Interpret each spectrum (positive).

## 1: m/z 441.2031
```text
1) 72.0812: 0.029
2) 86.0967: 0.026
3) 145.0291: 0.217 [C9H5O2+]
4) 146.0325: 0.020
5) 177.0554: 1.000 [C10H9O3+ feruloyl acylium]
6) 178.0587: 0.115
7) 248.1288: 0.039 [C14H18NO3+ from *CCCCNC(=O)C=Cc1ccc(O)c(OC)c1]
8) 265.1554: 0.242 [C14H21N2O3+ from *NCCCCNC(=O)C=Cc1ccc(O)c(OC)c1]
9) 266.1589: 0.043
```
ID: C24H28N2O6, seen as [M+H]+. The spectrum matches Diferuloyl putrescine, COc1cc(C=CC(=O)NCCCCNC(=O)C=Cc2ccc(O)c(OC)c2)ccc1O (MSI level 2). (Phenols). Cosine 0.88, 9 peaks. Retention 3.2 min.

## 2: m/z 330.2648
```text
1) 57.0705: 0.737 [C4H9+]
2) 60.0450: 0.637 [C2H6NO+]
3) 67.0548: 0.317 [C5H7+]
4) 79.0546: 0.266 [C6H7+]
5) 81.0702: 0.377 [C6H9+]
6) 82.0655: 0.620 [C5H8N+]
7) 91.0545: 0.380 [C7H7+]
8) 93.0702: 0.392 [C7H9+]
9) 94.0654: 0.417 [C6H8N+]
10) 95.0858: 0.399 [C7H11+]
11) 107.0859: 0.330 [C8H11+]
12) 109.1017: 0.302 [C8H13+]
13) 121.1018: 0.313 [C9H13+]
14) 122.0970: 0.417 [C8H12N+]
15) 127.1124: 0.303 [C8H15O+]
16) 133.1019: 0.249 [C10H13+]
17) 276.2329: 0.410 [C18H30NO+ (loss of 3 H2O)]
18) 294.2435: 1.000 [C18H32NO2+ (loss of 2 H2O)]
```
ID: C18H36NO4+; most likely C18H35NO4 as [M+H]+. No structure assigned. (p = 0.96). Retention 3.2 min.

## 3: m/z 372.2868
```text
1) 69.0704: 0.025
2) 81.0702: 0.036
3) 86.0967: 1.000 [C5H12N+]
4) 87.1001: 0.058
5) 93.0701: 0.020
6) 95.0858: 0.027
7) 107.0859: 0.023
8) 109.1017: 0.024
9) 121.1017: 0.020
10) 146.1182: 0.184 [C7H16NO2+]
11) 179.0345: 0.024
12) 199.1816: 0.409 [C11H23N2O+]
13) 200.1850: 0.062
14) 227.1759: 0.125 [C12H23N2O2+]
15) 259.2025: 0.042 [C13H27N2O3+]
16) 267.1749: 0.025
17) 355.2638: 0.024
```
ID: C19H38N3O4+; most likely C19H37N3O4 as [M+H]+. No structure assigned. (p = 0.96). Retention 3.2 min.

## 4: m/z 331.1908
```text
1) 81.0709: 0.147 [C6H9+]
2) 93.0708: 0.083 [C7H9+]
3) 95.0865: 0.167 [C7H11+]
4) 107.0867: 0.086 [C8H11+]
5) 109.1024: 0.084 [C8H13+]
6) 131.0862: 0.079 [C10H11+]
7) 173.0969: 0.112 [C12H13O+]
8) 187.1127: 0.113 [C13H15O+]
9) 209.1334: 0.146 [C16H17+]
10) 211.1128: 0.550 [C15H15O+]
11) 212.1160: 0.099
12) 219.1386: 0.083 [C14H19O2+]
13) 249.1645: 0.120 [C19H21+ (loss of CH6O4)]
14) 267.1751: 1.000 [C19H23O+ (loss of CH2O2 + H2O)]
15) 268.1785: 0.257
16) 285.1857: 0.403 [C19H25O2+ (loss of CH2O2)]
17) 286.1892: 0.080
18) 331.1903: 0.136 [precursor]
```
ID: Ion formula C20H27O4+; adduct and structure open. (p = 1.00). Retention 3.2 min.

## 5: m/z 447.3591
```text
1) 58.0657: 0.059 [C3H8N+]
2) 75.0921: 0.057 [C3H11N2+]
3) 112.0761: 0.266 [C6H10NO+]
4) 114.0918: 0.130 [C6H12NO+]
5) 293.2270: 0.039
6) 295.2427: 0.040
7) 311.2376: 0.047
8) 319.2427: 0.091 [C24H31+]
9) 337.2534: 0.052 [C24H33O+]
10) 394.3113: 0.664 [C27H40NO+ (loss of 2 H2O + NH3)]
11) 395.3147: 0.216
12) 411.3379: 0.170 [C27H43N2O+ (loss of 2 H2O)]
13) 412.3212: 0.489 [C27H42NO2+ (loss of H2O + NH3)]
14) 413.3252: 0.169
15) 429.3484: 0.429 [C27H45N2O2+ (loss of H2O)]
16) 430.3315: 0.090 [C27H44NO3+ (loss of NH3)]
17) 430.3525: 0.100
18) 447.3592: 1.000 [precursor]
```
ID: Ion formula C27H47N2O3+; adduct and structure open. Likely class: Steroids and steroid derivatives. (p = 1.00). Retention 3.3 min.

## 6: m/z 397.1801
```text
1) 59.0497: 0.236 [C3H7O+]
2) 72.0448: 0.147 [C3H6NO+]
3) 91.0544: 0.382 [C7H7+]
4) 102.0375: 0.118 [C4H8NS+]
5) 114.0377: 0.105 [C5H8NS+]
6) 120.0483: 0.093 [C4H10NOS+]
7) 120.0813: 0.214 [C8H10N+]
8) 131.0645: 0.104 [C5H11N2S+]
9) 131.0709: 0.313 [C6H11O3+]
10) 132.0484: 0.150 [C5H10NOS+]
11) 148.0763: 0.129 [C9H10NO+]
12) 149.0748: 0.527 [C5H13N2OS+]
13) 159.0591: 0.132 [C6H11N2OS+]
14) 190.0871: 1.000 [C11H12NO2+]
15) 191.0905: 0.137
16) 267.1168: 0.941 [C13H19N2O2S+]
17) 268.1201: 0.150
18) 379.1694: 0.347 [C19H27N2O4S+ (loss of H2O)]
```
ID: C19H29N2O5S+; most likely C19H28N2O5S as [M+H]+. No structure assigned. (p = 0.99). Retention 3.3 min.
Chance of each structure for C19H28N2O5S [M+H]+: CC(C)(CO)C(O)C(=O)NCCC(=O)NCCSC(=O)Cc1ccccc1 (in silico): 21%; not listed: 79%

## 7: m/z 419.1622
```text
1) 67.0547: 0.027 [C5H7+]
2) 70.0656: 0.041 [C4H8N+]
3) 72.0812: 0.035 [C4H10N+]
4) 81.0702: 0.040 [C6H9+]
5) 84.0811: 0.027 [C5H10N+]
6) 86.0967: 0.088 [C5H12N+]
7) 93.0701: 0.037 [C7H9+]
8) 95.0858: 0.041 [C7H11+]
9) 107.0860: 0.031 [C8H11+]
10) 120.0813: 0.039 [C8H10N+]
11) 145.1018: 0.028 [C11H13+]
12) 180.1028: 0.030 [C10H14NO2+]
13) 289.0987: 0.104 [C13H18N2NaO2S+]
14) 294.1371: 0.034
15) 295.1438: 0.047 [C16H20N2NaO2+]
16) 345.0888: 0.031 [C15H18N2NaO4S+ (loss of C4H10O)]
17) 401.1516: 0.034 [C19H26N2NaO4S+ (loss of H2O)]
18) 419.1620: 1.000 [precursor]
```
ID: C19H28N2NaO5S+; most likely C19H28N2O5S as [M+Na]+. No structure assigned. This ion alone may not settle the call. (p = 0.92). Retention 3.3 min.

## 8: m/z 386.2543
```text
1) 79.0546: 0.474 [C6H7+]
2) 81.0702: 0.821 [C6H9+]
3) 86.0967: 1.000
4) 93.0702: 0.744 [C7H9+]
5) 95.0858: 0.576 [C7H11+]
6) 105.0703: 0.552 [C8H9+]
7) 107.0859: 0.895 [C8H11+]
8) 109.0652: 0.760 [C7H9O+]
9) 109.1016: 0.520 [C8H13+]
10) 119.0861: 0.594 [C9H11+]
11) 121.1017: 0.719 [C9H13+]
12) 131.0862: 0.704 [C10H11+]
13) 133.1018: 0.679 [C10H13+]
14) 139.1124: 0.514 [C9H15O+]
15) 145.1017: 0.606 [C11H13+]
16) 159.1173: 0.446 [C12H15+]
17) 161.0966: 0.443 [C11H13O+]
18) 333.2059: 0.461 [C20H29O4+ (loss of 2 H2O + NH3)]
```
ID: Ion formula C20H36NO6+; adduct and structure open. (p = 0.99). Retention 3.3 min.

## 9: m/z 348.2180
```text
1) 81.0702: 0.091 [C6H9+]
2) 95.0858: 0.106 [C7H11+]
3) 107.0859: 0.090 [C8H11+]
4) 109.1016: 0.059 [C8H13+]
5) 133.1019: 0.062 [C10H13+]
6) 173.0969: 0.057 [C12H13O+]
7) 201.0922: 0.119 [C13H13O2+]
8) 202.0955: 0.059
9) 209.1335: 0.103
10) 211.1126: 0.276
11) 249.1643: 0.118 [C19H21+ (loss of CH9NO4)]
12) 267.1750: 1.000 [C19H23O+ (loss of CH7NO3)]
13) 268.1784: 0.233
14) 285.1856: 0.312 [C19H25O2+ (loss of CH5NO2)]
15) 313.1808: 0.146 [C20H25O3+ (loss of H2O + NH3)]
16) 330.1792: 0.065
17) 331.1912: 0.355 [C20H27O4+ (loss of NH3)]
18) 332.1949: 0.078
```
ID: C20H30NO4+; most likely C20H26O4 as [M+NH4]+. No structure assigned. (p = 0.97). Retention 3.4 min.
Chance of each structure for C20H26O4 [M+NH4]+: 15-Hydroxy-7-oxodehydroabietic acid, CC(C)(O)c1ccc2c(c1)C(=O)CC1C(C)(C(=O)O)CCCC21C: 12%; C=C1C(=O)C23CCC4C(C)(C(=O)O)CCCC4(C)C2=CCC1(O)C3: 5%; C=C1C(=O)C23CCC4C5(C)CCCC4(OC5=O)C2(C)CCC1(O)C3: 4%; not listed: 79%

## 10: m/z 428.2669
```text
1) 67.0547: 0.608 [C5H7+]
2) 69.0704: 0.551 [C5H9+]
3) 70.0656: 0.639
4) 79.0546: 0.566 [C6H7+]
5) 81.0338: 0.545 [C5H5O+]
6) 81.0702: 0.796 [C6H9+]
7) 84.0811: 0.557
8) 86.0967: 0.884
9) 91.0544: 0.549 [C7H7+]
10) 93.0701: 0.827 [C7H9+]
11) 95.0857: 0.685 [C7H11+]
12) 105.0703: 0.576 [C8H9+]
13) 107.0859: 0.639 [C8H11+]
14) 117.0704: 0.620 [C9H9+]
15) 118.0867: 1.000
16) 119.0861: 0.586 [C9H11+]
17) 131.0863: 0.531 [C10H11+]
18) 133.1019: 0.585 [C10H13+]
```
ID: Ion formula C22H38NO7+; adduct and structure open. (p = 1.00). Retention 3.4 min.

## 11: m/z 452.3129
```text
1) 70.0656: 0.031
2) 81.0702: 0.039 [C6H9+]
3) 83.0607: 0.058 [C4H7N2+]
4) 84.0811: 0.031
5) 86.0968: 0.055 [C5H12N+]
6) 93.0701: 0.029
7) 95.0606: 0.107 [C5H7N2+]
8) 95.0858: 0.031
9) 110.0717: 0.817 [C5H8N3+]
10) 111.0751: 0.046
11) 112.0874: 0.096 [C5H10N3+]
12) 120.0814: 0.032
13) 156.0772: 0.374 [C6H10N3O2+]
14) 157.0803: 0.027
15) 406.3074: 0.183 [C23H40N3O3+ (loss of CH2O2)]
16) 407.3120: 0.052
17) 408.3232: 0.026
18) 452.3131: 1.000 [precursor]
```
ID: C24H42N3O5+; most likely C24H41N3O5 as [M+H]+. No structure assigned. Likely class: Carboxylic acids and derivatives. (p = 0.89). Retention 3.4 min.
Chance of each structure for C24H41N3O5 [M+H]+: O=C(O)CCCCCCCCCCCCCCCCC(=O)NC(Cc1cnc[nH]1)C(=O)O (in silico): 9%; O=C(CCCCCCCC1OC1CCCCCCCCO)NC(Cc1cnc[nH]1)C(=O)O (in silico): 5%; not listed: 86%

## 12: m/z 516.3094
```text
1) 70.0656: 0.141 [C4H8N+]
2) 72.0813: 0.146 [C4H10N+]
3) 81.0702: 0.153 [C6H9+]
4) 84.0811: 0.150 [C5H10N+]
5) 86.0967: 0.631 [C5H12N+]
6) 93.0702: 0.100 [C7H9+]
7) 95.0607: 0.102
8) 95.0858: 0.152 [C7H11+]
9) 105.0703: 0.125 [C8H9+]
10) 107.0860: 0.153 [C8H11+]
11) 110.0717: 1.000
12) 119.0860: 0.095 [C9H11+]
13) 120.0814: 0.244 [C8H10N+]
14) 126.0226: 0.129
15) 142.0271: 0.295 [C2H9NO4P+]
16) 156.0772: 0.849
17) 184.0742: 0.311 [C5H15NO4P+]
18) 516.3151: 0.255 [precursor]
```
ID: [M+H]+ of LPC 18:4, C26H46NO7P (rule-based lipid annotation). Retention 3.4 min.

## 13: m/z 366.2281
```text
1) 81.0702: 0.090 [C6H9+]
2) 86.0967: 0.081
3) 93.0702: 0.059 [C7H9+]
4) 95.0857: 0.096 [C7H11+]
5) 107.0859: 0.093 [C8H11+]
6) 119.0861: 0.060 [C9H11+]
7) 133.1019: 0.060 [C10H13+]
8) 209.1334: 0.081
9) 211.1127: 0.235
10) 211.1490: 0.063
11) 249.1642: 0.083 [C19H21+]
12) 267.1751: 1.000 [C19H23O+ (loss of CH9NO4)]
13) 268.1784: 0.229
14) 285.1856: 0.290 [C19H25O2+ (loss of CH7NO3)]
15) 313.1806: 0.219 [C20H25O3+ (loss of 2 H2O + NH3)]
16) 331.1912: 0.575 [C20H27O4+ (loss of H2O + NH3)]
17) 332.1947: 0.136
18) 349.1996: 0.084
```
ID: C20H32NO5+; most likely C20H28O5 as [M+NH4]+. No structure assigned. Likely class: Prenol lipids. (p = 0.91). Retention 3.4 min.

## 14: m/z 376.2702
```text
1) 67.0547: 0.461 [C5H7+]
2) 69.0703: 0.371 [C5H9+]
3) 81.0702: 1.000 [C6H9+]
4) 93.0702: 0.554 [C7H9+]
5) 95.0858: 0.670 [C7H11+]
6) 97.0651: 0.424 [C6H9O+]
7) 99.0808: 0.389 [C6H11O+]
8) 107.0860: 0.592 [C8H11+]
9) 109.0653: 0.428 [C7H9O+]
10) 109.1017: 0.593 [C8H13+]
11) 119.0862: 0.477 [C9H11+]
12) 121.1018: 0.542 [C9H13+]
13) 123.1174: 0.384 [C9H15+]
14) 135.1175: 0.416 [C10H15+]
15) 137.0969: 0.424 [C9H13O+]
16) 147.1176: 0.485 [C11H15+]
17) 291.1963: 0.381 [C18H27O3+ (loss of CH11NO3)]
18) 323.2222: 0.426 [C19H31O4+ (loss of 2 H2O + NH3)]
```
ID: Ion formula C19H38NO6+; adduct and structure open. (p = 1.00). Retention 3.4 min.

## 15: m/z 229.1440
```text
1) 67.0547: 0.063 [C5H7+]
2) 81.0702: 0.262 [C6H9+]
3) 91.0544: 0.112 [C7H7+]
4) 97.0650: 0.071 [C6H9O+]
5) 105.0702: 0.170 [C8H9+]
6) 107.0859: 0.074 [C8H11+]
7) 119.0860: 0.152 [C9H11+]
8) 121.1016: 0.130 [C9H13+]
9) 123.1173: 0.217 [C9H15+]
10) 133.1018: 0.061 [C10H13+ (loss of C2H8O4)]
11) 147.1174: 1.000 [C11H15+ (loss of CH6O4)]
12) 148.1207: 0.127
13) 157.1015: 0.167 [C12H13+ (loss of H8O4)]
14) 165.1279: 0.473 [C11H17O+ (loss of CH2O2 + H2O)]
15) 175.1124: 0.232 [C12H15O+ (loss of 3 H2O)]
16) 193.1233: 0.084 [C12H17O2+ (loss of 2 H2O)]
17) 211.1334: 0.058
18) 229.1439: 0.945 [precursor]
```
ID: C12H20O4, [M+H]+: FA 12:2;O2 or an isomer (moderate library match). Belongs to fatty acid. Retention 3.5 min.

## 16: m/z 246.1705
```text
1) 81.0702: 0.082 [C6H9+]
2) 86.0967: 0.077
3) 91.0544: 0.033
4) 105.0703: 0.063 [C8H9+]
5) 107.0859: 0.025
6) 119.0861: 0.039
7) 121.1017: 0.038
8) 123.1174: 0.063 [C9H15+]
9) 147.1175: 0.328 [C11H15+ (loss of CH9NO4)]
10) 148.1207: 0.044
11) 157.1016: 0.038
12) 165.1279: 0.195 [C11H17O+ (loss of CH7NO3)]
13) 166.1311: 0.025
14) 175.1125: 0.070 [C12H15O+ (loss of H9NO3)]
15) 193.1234: 0.035
16) 211.1336: 0.044 [C12H19O3+ (loss of H2O + NH3)]
17) 229.1440: 1.000 [C12H21O4+ (loss of NH3)]
18) 230.1474: 0.133
```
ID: Ion formula C12H24NO4+; adduct and structure open. Likely class: Fatty Acyls. (p = 1.00). Retention 3.5 min.

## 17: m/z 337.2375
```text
1) 69.0703: 0.595 [C5H9+]
2) 81.0702: 1.000 [C6H9+]
3) 83.0494: 0.430 [C5H7O+]
4) 93.0701: 0.581 [C7H9+]
5) 95.0858: 0.932 [C7H11+]
6) 105.0702: 0.350 [C8H9+]
7) 107.0859: 0.630 [C8H11+]
8) 109.1016: 0.720 [C8H13+]
9) 121.1017: 0.731 [C9H13+]
10) 123.1173: 0.879 [C9H15+]
11) 125.0603: 0.377 [C7H9O2+]
12) 133.1019: 0.380 [C10H13+]
13) 135.1175: 0.594 [C10H15+]
14) 137.0968: 0.404 [C9H13O+]
15) 139.1126: 0.411 [C9H15O+]
16) 147.1174: 0.353 [C11H15+]
17) 165.0915: 0.428 [C10H13O2+]
18) 251.1799: 0.416 [C19H23+ (loss of CH10O4)]
```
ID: Ion formula C20H33O4+; adduct and structure open. (p = 1.00). Retention 3.5 min.

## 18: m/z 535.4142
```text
1) 70.0655: 0.072 [C4H8N+]
2) 72.0812: 0.048 [C4H10N+]
3) 81.0701: 0.049 [C6H9+]
4) 85.0286: 0.075 [C4H5O2+]
5) 86.0967: 0.353 [C5H12N+]
6) 95.0857: 0.056 [C7H11+]
7) 109.1016: 0.052 [C8H13+]
8) 121.1017: 0.059 [C9H13+]
9) 126.0226: 0.077
10) 128.1075: 0.334 [C7H14NO+]
11) 145.1341: 1.000 [C7H17N2O+]
12) 146.1374: 0.069
13) 161.1329: 0.052 [C12H17+]
14) 481.3799: 0.075 [C31H49N2O2+ (loss of 3 H2O)]
15) 499.3903: 0.226 [C31H51N2O3+ (loss of 2 H2O)]
16) 500.3939: 0.106
17) 517.4022: 0.085 [C31H53N2O4+ (loss of H2O)]
18) 535.4150: 0.058 [precursor]
```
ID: C31H55N2O5+; most likely C31H54N2O5 as [M+H]+. No structure assigned. Likely class: Steroids and steroid derivatives. (p = 0.91). Retention 3.6 min.
Chance of each structure for C31H54N2O5 [M+H]+: CC(=O)NCCCCCNC(=O)CCC(C)C1CCC2C3C(O)C(O)C4CC(O)CCC4(C)C3CCC12C (in silico): 20%; not listed: 80%

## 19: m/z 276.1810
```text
1) 67.0547: 0.148 [C5H7+]
2) 81.0701: 0.154 [C6H9+]
3) 93.0701: 0.165 [C7H9+]
4) 95.0857: 0.164 [C7H11+]
5) 107.0859: 0.128 [C8H11+]
6) 109.1016: 0.172 [C8H13+]
7) 111.0445: 0.288 [C6H7O2+]
8) 121.1017: 0.328 [C9H13+]
9) 135.1174: 0.167 [C10H15+]
10) 163.1120: 0.462 [C11H15O+]
11) 181.1229: 0.491 [C11H17O2+ (loss of C2H9NO3)]
12) 191.1075: 0.646 [C12H15O2+ (loss of CH11NO3)]
13) 209.1180: 0.410 [C12H17O3+ (loss of CH9NO2)]
14) 217.0324: 0.150
15) 227.1283: 1.000 [C12H19O4+ (loss of CH7NO)]
16) 228.1316: 0.129
17) 241.1438: 0.233 [C13H21O4+ (loss of H2O + NH3)]
18) 245.1389: 0.493 [C12H21O5+ (loss of CH5N)]
```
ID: C13H26NO5+; most likely C13H22O5 as [M+NH4]+. No structure assigned. (p = 1.00). Retention 3.6 min.

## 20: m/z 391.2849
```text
1) 81.0702: 0.208 [C6H9+]
2) 93.0701: 0.141 [C7H9+]
3) 95.0857: 0.198 [C7H11+]
4) 105.0702: 0.159 [C8H9+]
5) 107.0858: 0.193 [C8H11+]
6) 109.1016: 0.147 [C8H13+]
7) 119.0860: 0.146 [C9H11+]
8) 121.1016: 0.134 [C9H13+]
9) 133.1018: 0.127 [C10H13+]
10) 145.1017: 0.141 [C11H13+]
11) 147.1174: 0.177 [C11H15+]
12) 159.1171: 0.159 [C12H15+]
13) 161.1328: 0.124 [C12H17+]
14) 213.1645: 0.154 [C16H21+]
15) 337.2538: 0.136 [C24H33O+ (loss of 3 H2O)]
16) 355.2638: 1.000 [C24H35O2+ (loss of 2 H2O)]
17) 356.2672: 0.285
18) 373.2740: 0.129 [C24H37O3+ (loss of H2O)]
```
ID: [M+H-H2O]+, C24H40O5, CC(CCC(=O)O)C1CCC2C3C(O)CC4CC(O)CCC4(C)C3CC(O)C12C, cholic acid [level 2]. Class: Lipids and lipid-like molecules > Steroids and steroid derivatives. Retention 3.6 min.

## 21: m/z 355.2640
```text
1) 81.0701: 0.132 [C6H9+]
2) 93.0701: 0.092 [C7H9+]
3) 95.0857: 0.134 [C7H11+]
4) 105.0702: 0.130 [C8H9+]
5) 107.0858: 0.145 [C8H11+]
6) 109.1015: 0.083 [C8H13+]
7) 119.0860: 0.119 [C9H11+]
8) 121.1016: 0.081 [C9H13+]
9) 131.0861: 0.077 [C10H11+]
10) 133.1018: 0.116 [C10H13+]
11) 145.1017: 0.134 [C11H13+]
12) 147.1174: 0.105 [C11H15+]
13) 159.1171: 0.160 [C12H15+]
14) 199.1491: 0.087 [C15H19+]
15) 213.1644: 0.172 [C16H21+]
16) 227.1798: 0.073 [C17H23+]
17) 241.1955: 0.075 [C18H25+]
18) 355.2638: 1.000 [precursor]
```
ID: Ion formula C24H35O2+; adduct and structure open. Likely class: Steroids and steroid derivatives. Possibly formed in the source. (p = 1.00) Co-elutes with scan 20, which gives this ion as a fragment: possibly formed in the source. Retention 3.6 min.

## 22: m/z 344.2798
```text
1) 67.0547: 0.088 [C5H7+]
2) 69.0703: 0.133 [C5H9+]
3) 81.0702: 0.170 [C6H9+]
4) 82.0654: 0.609 [C5H8N+]
5) 83.0858: 0.153 [C6H11+]
6) 91.0544: 0.091 [C7H7+]
7) 93.0701: 0.167 [C7H9+]
8) 94.0654: 0.170 [C6H8N+]
9) 95.0857: 0.129 [C7H11+]
10) 97.1015: 0.204 [C7H13+]
11) 107.0859: 0.112 [C8H11+]
12) 109.1016: 0.090 [C8H13+]
13) 110.0604: 0.090 [C6H8NO+]
14) 112.0761: 0.133 [C6H10NO+]
15) 181.1593: 0.099 [C12H21O+]
16) 290.2483: 0.115 [C19H32NO+ (loss of 3 H2O)]
17) 308.2591: 1.000 [C19H34NO2+ (loss of 2 H2O)]
18) 309.2624: 0.235
```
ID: Ion formula C19H38NO4+; adduct and structure open. (p = 0.99). Retention 3.6 min.

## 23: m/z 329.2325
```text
1) 67.0547: 0.161 [C5H7+]
2) 81.0702: 0.336 [C6H9+]
3) 93.0701: 0.173 [C7H9+]
4) 95.0858: 0.271 [C7H11+]
5) 107.0859: 0.137 [C8H11+]
6) 109.1016: 0.188 [C8H13+]
7) 121.1017: 0.244 [C9H13+]
8) 133.1018: 0.144 [C10H13+]
9) 135.1175: 0.122 [C10H15+]
10) 147.1174: 0.121 [C11H15+]
11) 153.0914: 0.123 [C9H13O2+]
12) 167.1071: 0.115 [C10H15O2+]
13) 257.1905: 0.107 [C18H25O+ (loss of H8O4)]
14) 265.2167: 0.103 [C17H29O2+ (loss of CH2O2 + H2O)]
15) 275.2012: 0.453 [C18H27O2+ (loss of 3 H2O)]
16) 293.2117: 1.000 [C18H29O3+ (loss of 2 H2O)]
17) 294.2152: 0.213
18) 311.2223: 0.104 [C18H31O4+ (loss of H2O)]
```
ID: Ion formula C18H33O5+; adduct and structure open. Likely class: Fatty Acyls. (p = 1.00). Retention 3.6 min.

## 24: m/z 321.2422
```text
1) 69.0704: 0.394 [C5H9+]
2) 81.0702: 1.000 [C6H9+]
3) 93.0701: 0.446 [C7H9+]
4) 95.0494: 0.340 [C6H7O+]
5) 95.0858: 0.872 [C7H11+]
6) 105.0703: 0.279 [C8H9+]
7) 107.0859: 0.634 [C8H11+]
8) 109.0652: 0.405 [C7H9O+]
9) 109.1016: 0.644 [C8H13+]
10) 111.0809: 0.359 [C7H11O+]
11) 119.0861: 0.479 [C9H11+]
12) 121.1017: 0.614 [C9H13+]
13) 123.1173: 0.428 [C9H15+]
14) 133.1019: 0.386 [C10H13+]
15) 135.1174: 0.325 [C10H15+]
16) 145.1019: 0.327 [C11H13+]
17) 151.0759: 0.393 [C9H11O2+]
18) 303.2327: 0.399 [C20H31O2+ (loss of H2O)]
```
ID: Ion formula C20H33O3+; adduct and structure open. (p = 1.00). Retention 3.6 min.

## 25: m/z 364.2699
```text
1) 67.0547: 0.075 [C5H7+]
2) 81.0702: 0.133 [C6H9+]
3) 93.0701: 0.082 [C7H9+]
4) 95.0857: 0.122 [C7H11+]
5) 107.0859: 0.073 [C8H11+]
6) 109.1016: 0.099 [C8H13+]
7) 121.1017: 0.133 [C9H13+]
8) 133.1018: 0.092 [C10H13+]
9) 145.1018: 0.076 [C11H13+]
10) 153.0915: 0.080 [C9H13O2+]
11) 167.1071: 0.086 [C10H15O2+]
12) 257.1906: 0.101
13) 265.2167: 0.076 [C17H29O2+ (loss of CH9NO4)]
14) 275.2012: 0.586 [C18H27O2+ (loss of H11NO4)]
15) 276.2046: 0.131
16) 293.2118: 1.000 [C18H29O3+ (loss of H9NO3)]
17) 294.2151: 0.219
18) 311.2223: 0.279 [C18H31O4+ (loss of 2 H2O + NH3)]
```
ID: C18H38NO6+; most likely C18H34O6 as [M+NH4]+. No structure assigned. Likely class: Fatty Acyls. (p = 0.98). Retention 3.6 min.
Chance of each structure for C18H34O6 [M+NH4]+: Phloionic acid, O=C(O)CCCCCCCC(O)C(O)CCCCCCCC(=O)O: 46%; not listed: 54%

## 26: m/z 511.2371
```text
1) 70.0656: 0.029
2) 72.0812: 0.030
3) 81.0703: 0.052 [C6H9+]
4) 86.0967: 0.088
5) 93.0702: 0.032
6) 95.0857: 0.035
7) 107.0859: 0.035
8) 109.1016: 0.046 [C8H13+]
9) 120.0813: 0.077
10) 121.1016: 0.029
11) 133.1019: 0.027
12) 137.0464: 0.031
13) 159.1173: 0.032
14) 184.0742: 0.270 [C9H12O4+•]
15) 185.0778: 0.027
16) 413.2673: 1.000 [C24H38NaO4+ (loss of H2O4S)]
17) 414.2707: 0.313
18) 415.2741: 0.029
```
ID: C24H40NaO8S+; most likely C24H40O8S as [M+Na]+. No structure assigned. Likely class: Steroids and steroid derivatives. (p = 0.93). Retention 3.7 min.

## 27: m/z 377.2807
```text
1) 67.0547: 0.255 [C5H7+]
2) 72.0812: 0.729 [C4H10N+]
3) 79.0546: 0.260 [C6H7+]
4) 81.0702: 0.330 [C6H9+]
5) 93.0702: 0.380 [C7H9+]
6) 95.0858: 0.302 [C7H11+]
7) 107.0859: 0.325 [C8H11+]
8) 109.1016: 0.258 [C8H13+]
9) 119.0862: 0.194 [C9H11+]
10) 121.1017: 0.384 [C9H13+]
11) 147.0811: 0.182 [C10H11O+]
12) 263.0919: 0.228
13) 271.1698: 0.188
14) 278.1157: 0.247
15) 342.2436: 0.452 [C22H32NO2+ (loss of H2O + NH3)]
16) 359.2703: 1.000 [C22H35N2O2+ (loss of H2O)]
17) 360.2736: 0.283
18) 377.2808: 0.321 [precursor]
```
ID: C22H37N2O3+; most likely C22H36N2O3 as [M+H]+. No structure assigned. (p = 0.92). Retention 3.7 min.

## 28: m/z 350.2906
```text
1) 67.0547: 0.225 [C5H7+]
2) 69.0703: 0.123 [C5H9+]
3) 81.0702: 0.469 [C6H9+]
4) 93.0701: 0.125 [C7H9+]
5) 95.0858: 0.515 [C7H11+]
6) 107.0859: 0.118 [C8H11+]
7) 109.1016: 0.373 [C8H13+]
8) 121.1017: 0.170 [C9H13+]
9) 123.1173: 0.216 [C9H15+]
10) 133.1018: 0.104 [C10H13+]
11) 135.1175: 0.153 [C10H15+]
12) 147.1174: 0.117 [C11H15+]
13) 161.1328: 0.119 [C12H17+]
14) 243.2112: 0.117
15) 261.2218: 0.261 [C18H29O+ (loss of H11NO4)]
16) 279.2325: 1.000 [C18H31O2+ (loss of H9NO3)]
17) 280.2358: 0.238
18) 297.2430: 0.269 [C18H33O3+ (loss of 2 H2O + NH3)]
```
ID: C18H40NO5+; most likely C18H36O5 as [M+NH4]+. No structure assigned. Likely class: Fatty Acyls. (p = 0.95). Retention 3.7 min.
Chance of each structure for C18H36O5 [M+NH4]+: Isophloionolic acid, O=C(O)CCCCCCCC(O)C(O)CCCCCCCCO: 19%; not listed: 81%

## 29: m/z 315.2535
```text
1) 67.0547: 0.437 [C5H7+]
2) 69.0703: 0.208 [C5H9+]
3) 81.0702: 0.772 [C6H9+]
4) 83.0858: 0.142 [C6H11+]
5) 93.0701: 0.204 [C7H9+]
6) 95.0858: 0.817 [C7H11+]
7) 97.1015: 0.151 [C7H13+]
8) 107.0859: 0.206 [C8H11+]
9) 109.1016: 0.510 [C8H13+]
10) 121.1017: 0.273 [C9H13+]
11) 123.1173: 0.293 [C9H15+]
12) 133.1018: 0.151 [C10H13+]
13) 135.1174: 0.252 [C10H15+]
14) 147.1174: 0.169 [C11H15+]
15) 243.2113: 0.175 [C18H27+ (loss of H8O4)]
16) 261.2218: 0.325 [C18H29O+ (loss of 3 H2O)]
17) 279.2324: 1.000 [C18H31O2+ (loss of 2 H2O)]
18) 280.2359: 0.230
```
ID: C18H35O4+; most likely C18H34O4 as [M+H]+. No structure assigned. (p = 0.80). Retention 3.7 min.
Chance of each structure for C18H34O4 [M+H]+: 18-hydroxy-(9,10)-epoxy-octadecanoate, O=C(O)CCCCCCCC1OC1CCCCCCCCO: 10%; not listed: 90%

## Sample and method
Source: Mus musculus
Instrument: Q-Exactive
This injection: material: feces
Dataset: assorted dataset
